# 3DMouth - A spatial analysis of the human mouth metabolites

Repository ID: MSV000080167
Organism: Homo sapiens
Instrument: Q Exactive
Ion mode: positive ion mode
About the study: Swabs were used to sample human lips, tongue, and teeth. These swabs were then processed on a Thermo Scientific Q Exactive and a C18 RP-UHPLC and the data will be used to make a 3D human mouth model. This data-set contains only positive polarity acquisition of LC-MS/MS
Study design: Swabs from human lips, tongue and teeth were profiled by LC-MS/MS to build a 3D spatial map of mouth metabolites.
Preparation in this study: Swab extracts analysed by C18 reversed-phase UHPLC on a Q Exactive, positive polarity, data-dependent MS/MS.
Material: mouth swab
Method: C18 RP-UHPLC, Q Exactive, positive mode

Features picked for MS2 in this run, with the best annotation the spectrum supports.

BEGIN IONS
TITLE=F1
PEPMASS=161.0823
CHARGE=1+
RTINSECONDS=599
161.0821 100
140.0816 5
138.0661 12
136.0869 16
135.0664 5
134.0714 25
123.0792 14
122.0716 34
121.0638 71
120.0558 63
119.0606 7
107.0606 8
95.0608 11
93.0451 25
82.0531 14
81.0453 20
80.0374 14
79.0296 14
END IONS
Composition C8H9N4+; not identified further. Estimated probability 1.00.
Peak assignments: 161.0821: precursor; 135.0664: C6H7N4+ (C2H2 lost); 134.0714: C7H8N3+ (HCN lost); 122.0716: C6H8N3+ (C2HN lost); 120.0558: C6H6N3+ (C2H3N lost); 119.0606: C7H7N2+ (CH2N2 lost); 107.0606: C6H7N2+ (C2H2N2 lost); 95.0608: C5H7N2+ (C3H2N2 lost); 93.0451: C5H5N2+ (C3H4N2 lost); 81.0453: C4H5N2+ (C4H4N2 lost); 79.0296: C4H3N2+ (C4H6N2 lost)

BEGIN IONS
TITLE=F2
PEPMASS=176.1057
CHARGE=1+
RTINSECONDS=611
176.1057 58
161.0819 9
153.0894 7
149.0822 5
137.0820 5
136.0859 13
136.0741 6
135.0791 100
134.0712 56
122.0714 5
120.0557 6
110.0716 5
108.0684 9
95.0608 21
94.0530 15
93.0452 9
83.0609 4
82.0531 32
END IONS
Unassigned.

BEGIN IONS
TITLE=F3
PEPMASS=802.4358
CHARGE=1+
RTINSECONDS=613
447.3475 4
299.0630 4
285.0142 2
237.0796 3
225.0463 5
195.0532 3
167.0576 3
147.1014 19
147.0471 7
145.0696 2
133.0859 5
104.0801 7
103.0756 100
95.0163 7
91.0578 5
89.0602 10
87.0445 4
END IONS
Not annotated.

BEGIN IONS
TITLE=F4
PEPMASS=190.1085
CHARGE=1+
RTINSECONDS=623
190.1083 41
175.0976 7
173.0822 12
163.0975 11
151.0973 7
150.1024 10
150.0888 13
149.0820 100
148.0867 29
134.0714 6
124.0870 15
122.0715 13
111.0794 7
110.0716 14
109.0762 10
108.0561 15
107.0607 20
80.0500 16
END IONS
Composition C9H12N5+; not identified further. Estimated probability 0.97.
Peak assignments: 190.1083: precursor; 173.0822: C9H9N4+ (NH3 lost); 163.0975: C8H11N4+ (HCN lost); 151.0973: C7H11N4+ (C2HN lost); 150.1024: C8H12N3+ (CN2 lost); 149.0820: C7H9N4+ (C2H3N lost); 148.0867: C8H10N3+ (CH2N2 lost); 134.0714: C7H8N3+ (C2H4N2 lost); 124.0870: C6H10N3+ (C3H2N2 lost); 122.0715: C6H8N3+ (C3H4N2 lost); 110.0716: C5H8N3+ (C4H4N2 lost); 109.0762: C6H9N2+ (C3H3N3 lost); 108.0561: C5H6N3+ (C4H6N2 lost); 107.0607: C6H7N2+ (C3H5N3 lost); 80.0500: C5H6N+

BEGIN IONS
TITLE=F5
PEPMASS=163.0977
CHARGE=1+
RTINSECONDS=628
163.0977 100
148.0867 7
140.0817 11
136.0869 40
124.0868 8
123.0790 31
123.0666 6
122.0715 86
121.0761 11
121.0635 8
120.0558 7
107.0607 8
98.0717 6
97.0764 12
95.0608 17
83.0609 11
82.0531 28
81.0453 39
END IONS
Composition C8H11N4+; not identified further. Estimated probability 1.00.
Peak assignments: 163.0977: precursor; 136.0869: C7H10N3+ (HCN lost); 124.0868: C6H10N3+ (C2HN lost); 123.0666: C5H7N4+ (C3H4 lost); 122.0715: C6H8N3+ (C2H3N lost); 121.0761: C7H9N2+ (CH2N2 lost); 120.0558: C6H6N3+ (C2H5N lost); 107.0607: C6H7N2+ (C2H4N2 lost); 98.0717: C4H8N3+ (C4H3N lost); 97.0764: C5H9N2+ (C3H2N2 lost); 95.0608: C5H7N2+ (C3H4N2 lost); 83.0609: C4H7N2+ (C4H4N2 lost); 81.0453: C4H5N2+ (C4H6N2 lost)
